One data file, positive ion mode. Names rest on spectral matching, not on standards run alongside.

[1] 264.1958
264.1961:1.000 <C16H26NO2+ precursor>;246.1120:0.053;229.1069:0.028;220.2061:0.034 <C15H26N+ (CO2 lost)>;219.1136:0.030;
211.0968:0.036;167.1069:0.057 <C10H15O2+ (C6H11N lost)>;159.0917:0.028;149.0963:0.066 <C10H13O+ (C6H13NO lost)>;124.1122:0.111 <C8H14N+ (C8H12O2 lost)>;
123.1168:0.045 <C9H15+ (C7H11NO2 lost)>;121.1012:0.226 <C9H13+ (C7H13NO2 lost)>;107.0855:0.082 <C8H11+ (C8H15NO2 lost)>;98.0965:0.071 <C6H12N+ (C10H14O2 lost)>
Interpretation: Composition C16H26NO2+; not identified further. RT 4.0 min.

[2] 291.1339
291.1344:1.000 <C15H19N2O4+ precursor>;274.1078:0.191 <C15H16NO4+ (NH3 lost)>;273.1237:0.362 <C15H17N2O3+ (H2O lost)>;247.1450:0.061 <C14H19N2O2+ (CO2 lost)>;246.1127:0.112 <C14H16NO3+ (CH3NO lost)>;
245.1290:0.928 <C14H17N2O2+ (CH2O2 lost)>;230.1198:0.060;228.1024:0.084 <C14H14NO2+ (CH5NO2 lost)>;200.1070:0.068 <C13H14NO+ (C2H5NO3 lost)>;195.1017:0.085 <C11H15O3+ (C4H4N2O lost)>;
177.0910:0.094 <C11H13O2+ (C4H6N2O2 lost)>;136.0758:0.053 <C8H10NO+ (C7H9NO3 lost)>;131.0855:0.054 <C10H11+ (C5H8N2O4 lost)>;124.0758:0.415 <C7H10NO+ (C8H9NO3 lost)>
Interpretation: Composition C15H19N2O4+; not identified further. RT 4.0 min.

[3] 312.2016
295.1186:0.070;294.1337:0.087;277.1658:0.289;219.1228:0.182 <C10H19O5+ (C3H11NO2 lost)>;175.0968:0.129;
133.0860:0.409 <C6H13O3+ (C7H17NO4 lost)>;131.0703:0.100 <C6H11O3+ (C7H19NO4 lost)>;127.0753:0.089 <C7H11O2+ (C6H19NO5 lost)>;117.0546:0.112 <C5H9O3+ (C8H21NO4 lost)>;113.0597:0.208 <C6H9O2+ (C7H21NO5 lost)>;
103.0754:0.079 <C5H11O2+>;103.0390:0.341 <C4H7O3+>;89.0598:0.426 <C4H9O2+>;87.0442:1.000 <C4H7O2+>
Interpretation: Likely formula C13H26O7 ([M+NH4]+, ion C13H30NO7+). RT 4.0 min.

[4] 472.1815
455.1575:0.300;437.1449:1.000 <C21H25O10+ (H2O + NH3 lost)>;419.1759:0.294;419.1290:0.993;409.1537:0.371;
401.1700:0.301;401.1176:0.525;391.1391:0.777 <C20H23O8+ (CH7NO3 lost)>;377.1235:0.310 <C19H21O8+ (C2H9NO3 lost)>;373.1665:0.330;
373.1283:0.656 <C20H21O7+ (CH9NO4 lost)>;355.1179:0.430 <C20H19O6+ (CH11NO5 lost)>;345.1334:0.376 <C19H21O6+ (C2H9NO5 lost)>;327.1226:0.459 <C19H19O5+ (C2H11NO6 lost)>
Interpretation: Composition C21H30NO11+; not identified further. RT 4.1 min.

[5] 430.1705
413.1433:0.351 <C19H25O10+ (NH3 lost)>;395.1339:1.000 <C19H23O9+ (H2O + NH3 lost)>;377.1617:0.350;377.1229:0.904 <C19H21O8+ (2 H2O + NH3 lost)>;367.1392:0.424 <C18H23O8+ (CH5NO2 lost)>;
359.1122:0.421 <C19H19O7+ (H9NO3 lost)>;349.1284:0.825 <C18H21O7+ (CH7NO3 lost)>;331.1179:0.585 <C18H19O6+ (CH9NO4 lost)>;303.1230:0.416 <C17H19O5+ (C2H9NO5 lost)>;129.0547:0.537 <C6H9O3+>;
117.0547:0.347 <C5H9O3+>;103.0391:0.835 <C4H7O3+>;99.0441:0.760 <C5H7O2+>;89.0598:0.447 <C4H9O2+>
Interpretation: Likely formula C19H24O10 ([M+NH4]+, ion C19H28NO10+). RT 4.1 min.

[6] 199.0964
181.0859:0.068 <C10H13O3+ (H2O lost)>;171.1017:0.031;153.0911:0.214 <C9H13O2+ (CH2O2 lost)>;139.0754:1.000 <C8H11O2+ (C2H4O2 lost)>;135.0805:0.041 <C9H11O+ (CH2O2 + H2O lost)>;
125.0962:0.144 <C8H13O+ (C2H2O3 lost)>;111.0805:0.138 <C7H11O+ (C3H4O3 lost)>;107.0856:0.052 <C8H11+ (C2H4O4 lost)>;93.0699:0.046 <C7H9+ (C3H6O4 lost)>
Interpretation: Likely formula C10H14O4 ([M+H]+, ion C10H15O4+). RT 4.1 min.

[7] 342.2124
325.1857:0.070 <C14H29O8+ (NH3 lost)>;325.1283:0.095;307.1177:0.101;289.1075:0.049;279.1232:0.052;
261.1122:0.065;191.0919:0.053;163.0968:0.056 <C7H15O4+ (C7H17NO4 lost)>;147.0652:0.048 <C6H11O4+ (C8H21NO4 lost)>;133.0859:0.084 <C6H13O3+>;
117.0547:0.043 <C5H9O3+>;103.0390:0.852 <C4H7O3+>;89.0598:0.137 <C4H9O2+>;87.0442:1.000 <C4H7O2+>
Interpretation: Likely formula C14H28O8 ([M+NH4]+, ion C14H32NO8+). RT 4.1 min.

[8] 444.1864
409.1498:0.909 <C20H25O9+ (H2O + NH3 lost)>;409.1102:0.421;391.1392:1.000 <C20H23O8+ (2 H2O + NH3 lost)>;381.1558:0.323;381.1170:0.315;
373.1281:0.491 <C20H21O7+ (H9NO3 lost)>;363.1445:0.645 <C19H23O7+ (CH7NO3 lost)>;363.1063:0.434;345.1335:0.751 <C19H21O6+ (CH9NO4 lost)>;327.1230:0.379 <C19H19O5+ (CH11NO5 lost)>;
317.1384:0.343 <C18H21O5+ (C2H9NO5 lost)>;303.1232:0.316 <C17H19O5+ (C3H11NO5 lost)>;299.1281:0.430 <C18H19O4+ (C2H11NO6 lost)>;271.1328:0.301 <C17H19O3+ (C3H11NO7 lost)>
Interpretation: Likely formula C20H26O10 ([M+NH4]+, ion C20H30NO10+). RT 4.1 min.

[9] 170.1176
170.1176:0.779 <C9H16NO2+ precursor>;153.0911:0.193 <C9H13O2+ (NH3 lost)>;152.1068:0.183 <C9H14NO+ (H2O lost)>;142.1227:0.316 <C8H16NO+ (CO lost)>;135.0805:0.444 <C9H11O+ (H2O + NH3 lost)>;
125.0962:0.955 <C8H13O+ (CH3NO lost)>;124.1122:0.496 <C8H14N+ (CH2O2 lost)>;110.0680:0.167;107.0856:0.941 <C8H11+ (CH5NO2 lost)>;97.1012:1.000 <C7H13+ (C2H3NO2 lost)>;
93.0700:0.211 <C7H9+ (C2H7NO2 lost)>;83.0857:0.573 <C6H11+ (C3H5NO2 lost)>;81.0701:0.177 <C6H9+ (C3H7NO2 lost)>;79.0544:0.472 <C6H7+ (C3H9NO2 lost)>
Interpretation: Composition C9H16NO2+; not identified further. RT 4.1 min.
Structure candidates for C9H17NO3 [M+H-H2O]+, most likely first: 9-amino-9-oxononanoic acid, NC(=O)CCCCCCCC(=O)O (0.10); something else (0.90)

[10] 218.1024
125.0598:0.126 <C7H9O2+ (C2H7NO3 lost)>;111.0441:1.000 <C6H7O2+ (C3H9NO3 lost)>;97.0649:0.156 <C6H9O+ (C3H7NO4 lost)>;83.0493:0.268 <C5H7O+ (C4H9NO4 lost)>
Interpretation: Likely formula C9H12O5 ([M+NH4]+, ion C9H16NO5+). RT 4.2 min.

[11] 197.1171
197.1173:0.113 <C11H17O3+ precursor>;179.1067:0.225 <C11H15O2+ (H2O lost)>;161.0962:0.119 <C11H13O+ (2 H2O lost)>;151.1118:0.042 <C10H15O+ (CH2O2 lost)>;137.0960:0.189 <C9H13O+ (C2H4O2 lost)>;
137.0598:1.000 <C8H9O2+ (C3H8O lost)>;133.1012:0.072 <C10H13+ (CH2O2 + H2O lost)>;127.0390:0.119 <C6H7O3+ (C5H10 lost)>;125.0597:0.292 <C7H9O2+ (C4H8O lost)>;123.0804:0.043 <C8H11O+ (C3H6O2 lost)>;
119.0856:0.058 <C9H11+ (C2H6O3 lost)>;109.1012:0.075 <C8H13+ (C3H4O3 lost)>;109.0648:0.078 <C7H9O+ (C4H8O2 lost)>;81.0701:0.090 <C6H9+ (C5H8O3 lost)>
Interpretation: Composition C11H17O3+; not identified further. RT 4.2 min.

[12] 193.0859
193.0840:0.030 <C11H13O3+ precursor>;165.0911:0.311 <C10H13O2+ (CO lost)>;147.0805:1.000 <C10H11O+ (CH2O2 lost)>;137.0961:0.042 <C9H13O+ (C2O2 lost)>;137.0598:0.127 <C8H9O2+ (C3H4O lost)>;
119.0856:0.338 <C9H11+ (C2H2O3 lost)>;117.0700:0.030;109.1012:0.070 <C8H13+ (C3O3 lost)>;91.0543:0.116 <C7H7+ (C4H6O3 lost)>
Interpretation: Composition C11H13O3+; not identified further. RT 4.2 min.

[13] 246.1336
211.1326:0.048;211.0966:0.442 <C11H15O4+ (H2O + NH3 lost)>;193.0860:0.312 <C11H13O3+ (2 H2O + NH3 lost)>;175.0754:0.033;165.0911:1.000 <C10H13O2+ (CH7NO3 lost)>;
153.0910:0.052 <C9H13O2+ (C2H7NO3 lost)>;147.0804:0.413 <C10H11O+ (CH9NO4 lost)>;119.0855:0.036
Interpretation: Likely formula C11H16O5 ([M+NH4]+, ion C11H20NO5+). RT 4.2 min.

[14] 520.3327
503.3063:0.085 <C22H47O12+ (NH3 lost)>;177.1122:0.158 <C8H17O4+>;133.0860:0.655 <C6H13O3+>;131.0704:0.031 <C6H11O3+>;89.0598:1.000 <C4H9O2+>;
87.0442:0.100 <C4H7O2+>
Interpretation: C22H46O12, seen as [M+NH4]+. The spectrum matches undecaethylene glycol, OCCOCCOCCOCCOCCOCCOCCOCCOCCOCCOCCO (MSI level 2). Belongs to Organooxygen compounds. RT 4.2 min.

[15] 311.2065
311.2057:0.368 <C14H31O7+ precursor>;294.1356:0.095;293.1476:0.117;247.0953:0.093;187.1329:0.155;
151.0966:0.180 <C6H15O4+ (C8H16O3 lost)>;143.1067:0.581 <C8H15O2+ (C6H16O5 lost)>;133.0860:0.658 <C6H13O3+ (C8H18O4 lost)>;107.0704:0.108 <C4H11O3+>;99.0805:0.994 <C6H11O+>;
89.0598:1.000 <C4H9O2+>;87.0442:0.346 <C4H7O2+>;83.0857:0.096 <C6H11+>;81.0701:0.494 <C6H9+>
Interpretation: Likely formula C14H30O7 ([M+H]+, ion C14H31O7+). RT 4.2 min.

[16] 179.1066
179.1063:0.083 <C11H15O2+ precursor>;161.0961:0.103 <C11H13O+ (H2O lost)>;137.0956:0.043 <C9H13O+ (C2H2O lost)>;137.0597:1.000 <C8H9O2+ (C3H6 lost)>;133.1012:0.108 <C10H13+ (CH2O2 lost)>;
109.0648:0.080 <C7H9O+ (C4H6O lost)>;105.0699:0.066 <C8H9+ (C3H6O2 lost)>;81.0700:0.122 <C6H9+ (C5H6O2 lost)>
Interpretation: Composition C11H15O2+; not identified further. RT 4.2 min.

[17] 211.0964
211.0963:0.032 <C11H15O4+ precursor>;193.0857:0.035;165.0909:0.903 <C10H13O2+ (CH2O2 lost)>;153.0909:0.048 <C9H13O2+ (C2H2O2 lost)>;147.0804:1.000 <C10H11O+ (CH2O2 + H2O lost)>;
137.0960:0.041 <C9H13O+ (C2H2O3 lost)>;137.0597:0.079 <C8H9O2+ (C3H6O2 lost)>;119.0855:0.177 <C9H11+ (C2H4O4 lost)>;109.1012:0.050 <C8H13+ (C3H2O4 lost)>;91.0542:0.045 <C7H7+ (C4H8O4 lost)>
Interpretation: Composition C11H15O4+; not identified further. RT 4.3 min.

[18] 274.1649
257.1391:0.305 <C13H21O5+ (NH3 lost)>;257.1020:0.401;239.1281:1.000 <C13H19O4+ (H2O + NH3 lost)>;239.0915:0.773;221.1173:0.883 <C13H17O3+ (2 H2O + NH3 lost)>;
221.0822:0.391;211.0966:0.425 <C11H15O4+ (C2H9NO lost)>;203.1068:0.388 <C13H15O2+ (H9NO3 lost)>;193.1225:0.393 <C12H17O2+ (CH7NO3 lost)>;193.0860:0.528 <C11H13O3+ (C2H11NO2 lost)>;
181.0865:0.249 <C10H13O3+ (C3H11NO2 lost)>;179.1064:0.329 <C11H15O2+ (C2H9NO3 lost)>;175.1120:0.343 <C12H15O+ (CH9NO4 lost)>;165.0911:0.363 <C10H13O2+ (C3H11NO3 lost)>
Interpretation: Likely formula C13H20O5 ([M+NH4]+, ion C13H24NO5+). RT 4.3 min.

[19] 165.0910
165.0909:0.315 <C10H13O2+ precursor>;147.0804:1.000 <C10H11O+ (H2O lost)>;137.0961:0.051 <C9H13O+ (CO lost)>;137.0598:0.052 <C8H9O2+ (C2H4 lost)>;123.0804:0.071 <C8H11O+ (C2H2O lost)>;
119.0856:0.396 <C9H11+ (CH2O2 lost)>;117.0699:0.037;109.1012:0.031;95.0856:0.037;91.0543:0.125 <C7H7+ (C3H6O2 lost)>
Interpretation: Composition C10H13O2+; not identified further. RT 4.3 min.

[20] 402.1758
385.2422:0.232;385.1504:0.203 <C18H25O9+ (NH3 lost)>;367.1385:0.641 <C18H23O8+ (H2O + NH3 lost)>;349.1277:0.510 <C18H21O7+ (2 H2O + NH3 lost)>;339.1435:0.195 <C17H23O7+ (CH5NO2 lost)>;
331.1173:0.241 <C18H19O6+ (H9NO3 lost)>;321.1330:0.448 <C17H21O6+ (CH7NO3 lost)>;321.0964:0.190 <C16H17O7+ (C2H11NO2 lost)>;303.1223:0.393 <C17H19O5+ (CH9NO4 lost)>;275.1274:0.215 <C16H19O4+ (C2H9NO5 lost)>;
147.1016:0.366 <C7H15O3+>;133.0859:0.552 <C6H13O3+>;103.0754:1.000 <C5H11O2+>;89.0598:0.787 <C4H9O2+>
Interpretation: Likely formula C18H24O9 ([M+NH4]+, ion C18H28NO9+). RT 4.3 min.

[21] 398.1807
398.1801:0.289 <C19H28NO8+ precursor>;381.1555:0.647 <C19H25O8+ (NH3 lost)>;381.1169:0.272;363.1446:1.000 <C19H23O7+ (H2O + NH3 lost)>;363.1069:0.383;
345.1335:0.675 <C19H21O6+ (2 H2O + NH3 lost)>;335.1497:0.368 <C18H23O6+ (CH5NO2 lost)>;335.1127:0.248 <C17H19O7+ (C2H9NO lost)>;327.1227:0.259 <C19H19O5+ (H9NO3 lost)>;317.1385:0.576 <C18H21O5+ (CH7NO3 lost)>;
317.1020:0.244 <C17H17O6+ (C2H11NO2 lost)>;299.1279:0.456 <C18H19O4+ (CH9NO4 lost)>;289.1436:0.230 <C17H21O4+ (C2H7NO4 lost)>;271.1329:0.238 <C17H19O3+ (C2H9NO5 lost)>
Interpretation: Likely formula C19H24O8 ([M+NH4]+, ion C19H28NO8+). RT 4.3 min.

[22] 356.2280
339.1441:0.319;321.1966:0.215;321.1330:0.459;321.0961:0.194;303.1224:0.307;
275.1274:0.253;177.1122:0.195 <C8H17O4+ (C7H17NO4 lost)>;133.0859:0.493 <C6H13O3+>;117.0546:0.383 <C5H9O3+>;113.0597:0.440 <C6H9O2+>;
103.0390:1.000 <C4H7O3+>;99.0441:0.400 <C5H7O2+>;89.0598:0.970 <C4H9O2+>;87.0442:0.992 <C4H7O2+>
Interpretation: Likely formula C15H30O8 ([M+NH4]+, ion C15H34NO8+). RT 4.3 min.

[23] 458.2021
423.1783:0.672;423.1172:0.916;405.1555:1.000 <C21H25O8+ (2 H2O + NH3 lost)>;405.1157:0.589;395.1300:0.458;
387.1456:0.546;377.1604:0.521 <C20H25O7+ (CH7NO3 lost)>;377.1229:0.647 <C19H21O8+ (C2H11NO2 lost)>;359.1494:0.747 <C20H23O6+ (CH9NO4 lost)>;359.1119:0.465 <C19H19O7+ (C2H13NO3 lost)>;
341.1389:0.454 <C20H21O5+ (CH11NO5 lost)>;331.1548:0.371 <C19H23O5+ (C2H9NO5 lost)>;331.1174:0.413 <C18H19O6+ (C3H13NO4 lost)>;313.1440:0.356 <C19H21O4+ (C2H11NO6 lost)>
Interpretation: Likely formula C21H28O10 ([M+NH4]+, ion C21H32NO10+). RT 4.3 min.

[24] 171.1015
153.0910:0.191 <C9H13O2+ (H2O lost)>;125.0961:0.701 <C8H13O+ (CH2O2 lost)>;111.0804:1.000 <C7H11O+ (C2H4O2 lost)>;107.0855:0.329 <C8H11+ (CH2O2 + H2O lost)>;100.1120:0.061;
93.0699:0.297 <C7H9+ (C2H6O3 lost)>;83.0857:0.319 <C6H11+ (C3H4O3 lost)>
Interpretation: Likely formula C9H14O3 ([M+H]+, ion C9H15O3+). Class: Lactones. RT 4.3 min.

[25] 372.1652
355.1426:0.438;337.1652:0.354;337.1285:0.905 <C17H21O7+ (H2O + NH3 lost)>;319.1546:0.408;319.1176:0.621 <C17H19O6+ (2 H2O + NH3 lost)>;
309.1336:0.370 <C16H21O6+ (CH5NO2 lost)>;301.1073:0.229 <C17H17O5+ (H9NO3 lost)>;291.1230:0.562 <C16H19O5+ (CH7NO3 lost)>;273.1485:0.245;273.1125:0.433 <C16H17O4+ (CH9NO4 lost)>;
245.1174:0.311 <C15H17O3+ (C2H9NO5 lost)>;210.0948:0.737;133.0860:0.884 <C6H13O3+>;89.0598:1.000 <C4H9O2+>
Interpretation: Likely formula C17H22O8 ([M+NH4]+, ion C17H26NO8+). RT 4.4 min.

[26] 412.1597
395.1726:0.470;395.1336:0.616 <C19H23O9+ (NH3 lost)>;377.1609:0.797;377.1231:1.000 <C19H21O8+ (H2O + NH3 lost)>;359.1499:0.702;
359.1121:0.565 <C19H19O7+ (2 H2O + NH3 lost)>;349.1288:0.518 <C18H21O7+ (CH5NO2 lost)>;341.1392:0.313;331.1546:0.437;331.1179:0.578 <C18H19O6+ (CH7NO3 lost)>;
313.1438:0.454;313.1072:0.328 <C18H17O5+ (CH9NO4 lost)>;303.1233:0.268 <C17H19O5+ (C2H7NO4 lost)>;285.1122:0.349 <C17H17O4+ (C2H9NO5 lost)>
Interpretation: Likely formula C19H22O9 ([M+NH4]+, ion C19H26NO9+). RT 4.4 min.

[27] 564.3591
547.3328:0.054 <C24H51O13+ (NH3 lost)>;177.1122:0.157 <C8H17O4+>;133.0860:0.646 <C6H13O3+>;131.0703:0.038 <C6H11O3+>;89.0598:1.000 <C4H9O2+>;
87.0442:0.124 <C4H7O2+>
Interpretation: C24H50O13, seen as [M+NH4]+. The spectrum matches dodecaethylene glycol, OCCOCCOCCOCCOCCOCCOCCOCCOCCOCCOCCOCCO (MSI level 2). Compound class: Organic oxygen compounds > Organooxygen compounds. RT 4.4 min.

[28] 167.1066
167.1066:0.389 <C10H15O2+ precursor>;149.0962:0.365 <C10H13O+ (H2O lost)>;131.0855:0.322 <C10H11+ (2 H2O lost)>;125.0961:0.297 <C8H13O+ (C2H2O lost)>;123.0804:0.573 <C8H11O+ (C2H4O lost)>;
121.1012:0.364 <C9H13+ (CH2O2 lost)>;109.0648:1.000 <C7H9O+ (C3H6O lost)>;107.0855:0.779 <C8H11+ (C2H4O2 lost)>;93.0699:0.262 <C7H9+ (C3H6O2 lost)>;91.0542:0.170 <C7H7+ (C3H8O2 lost)>;
85.0649:0.725 <C5H9O+ (C5H6O lost)>;84.9598:0.363;81.0701:0.298 <C6H9+ (C4H6O2 lost)>;79.0544:0.254 <C6H7+ (C4H8O2 lost)>
Interpretation: Composition C10H15O2+; not identified further. RT 4.4 min.

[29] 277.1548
277.1550:1.000 <C15H21N2O3+ precursor>;259.1433:0.116 <C15H19N2O2+ (H2O lost)>;259.1074:0.061;232.1334:0.956 <C14H18NO2+ (CH3NO lost)>;217.0970:0.056 <C12H13N2O2+ (C3H8O lost)>;
204.1384:0.217 <C13H18NO+ (C2H3NO2 lost)>;190.1227:0.223 <C12H16NO+ (C3H5NO2 lost)>;189.1275:0.065 <C13H17O+ (C2H4N2O2 lost)>;176.1431:0.055 <C12H18N+ (C3H3NO3 lost)>;161.1325:0.076 <C12H17+ (C3H4N2O3 lost)>;
161.0962:0.053 <C11H13O+ (C4H8N2O2 lost)>;157.0761:0.142 <C10H9N2+ (C5H12O3 lost)>;147.1170:0.080 <C11H15+ (C4H6N2O3 lost)>;119.0854:0.046 <C9H11+ (C6H10N2O3 lost)>
Interpretation: Likely formula C15H20N2O3 ([M+H]+, ion C15H21N2O3+). RT 4.4 min.

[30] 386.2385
369.1541:0.097;351.1436:0.206;351.1063:0.095;333.1329:0.157;323.1487:0.075;
315.1221:0.077;305.1382:0.118;287.1273:0.106;235.1165:0.069;147.0652:0.126 <C6H11O4+>;
133.0859:0.194 <C6H13O3+>;103.0390:1.000 <C4H7O3+>;89.0598:0.293 <C4H9O2+>;87.0441:0.202 <C4H7O2+>
Interpretation: Likely formula C16H32O9 ([M+NH4]+, ion C16H36NO9+). RT 4.5 min.

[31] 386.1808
369.1542:0.110 <C18H25O8+ (NH3 lost)>;351.1436:0.213 <C18H23O7+ (H2O + NH3 lost)>;351.1063:0.096;333.1330:0.172 <C18H21O6+ (2 H2O + NH3 lost)>;323.1490:0.068 <C17H23O6+ (CH5NO2 lost)>;
315.1221:0.068 <C18H19O5+ (H9NO3 lost)>;305.1384:0.121 <C17H21O5+ (CH7NO3 lost)>;287.1274:0.113 <C17H19O4+ (CH9NO4 lost)>;235.1167:0.077;147.0652:0.140 <C6H11O4+>;
133.0860:0.192 <C6H13O3+>;103.0390:1.000 <C4H7O3+>;89.0598:0.280 <C4H9O2+>;87.0442:0.180 <C4H7O2+>
Interpretation: Likely formula C18H24O8 ([M+NH4]+, ion C18H28NO8+). RT 4.5 min.

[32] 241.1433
241.1431:0.411 <C13H21O4+ precursor>;223.1329:1.000 <C13H19O3+ (H2O lost)>;205.1223:0.127 <C13H17O2+ (2 H2O lost)>;165.0912:0.216 <C10H13O2+ (C3H8O2 lost)>;125.0961:0.131 <C8H13O+ (C5H8O3 lost)>;
123.1168:0.333 <C9H15+ (C4H6O4 lost)>;123.0805:0.114 <C8H11O+ (C5H10O3 lost)>;121.1012:0.182 <C9H13+ (C4H8O4 lost)>;121.0649:0.136 <C8H9O+ (C5H12O3 lost)>;109.0648:0.152 <C7H9O+ (C6H12O3 lost)>;
107.0856:0.179 <C8H11+ (C5H10O4 lost)>;101.0234:0.775 <C4H5O3+ (C9H16O lost)>;99.0441:0.115 <C5H7O2+ (C8H14O2 lost)>;85.0285:0.175 <C4H5O2+ (C9H16O2 lost)>
Interpretation: Likely formula C13H20O4 ([M+H]+, ion C13H21O4+). RT 4.5 min.

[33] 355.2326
355.2367:0.166 <C16H35O8+ precursor>;337.1304:0.103;319.1180:0.089;291.1232:0.098;273.1125:0.086;
245.1173:0.083;195.1227:0.137 <C8H19O5+ (C8H16O3 lost)>;177.1123:0.119 <C8H17O4+ (C8H18O4 lost)>;143.1067:0.318 <C8H15O2+>;133.0860:0.587 <C6H13O3+>;
99.0805:0.577 <C6H11O+>;89.0598:1.000 <C4H9O2+>;87.0442:0.190 <C4H7O2+>;81.0701:0.273 <C6H9+>
Interpretation: Likely formula C16H34O8 ([M+H]+, ion C16H35O8+). RT 4.5 min.

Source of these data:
Source given for the study: environmental samples
MS platform: Q Exactive
Study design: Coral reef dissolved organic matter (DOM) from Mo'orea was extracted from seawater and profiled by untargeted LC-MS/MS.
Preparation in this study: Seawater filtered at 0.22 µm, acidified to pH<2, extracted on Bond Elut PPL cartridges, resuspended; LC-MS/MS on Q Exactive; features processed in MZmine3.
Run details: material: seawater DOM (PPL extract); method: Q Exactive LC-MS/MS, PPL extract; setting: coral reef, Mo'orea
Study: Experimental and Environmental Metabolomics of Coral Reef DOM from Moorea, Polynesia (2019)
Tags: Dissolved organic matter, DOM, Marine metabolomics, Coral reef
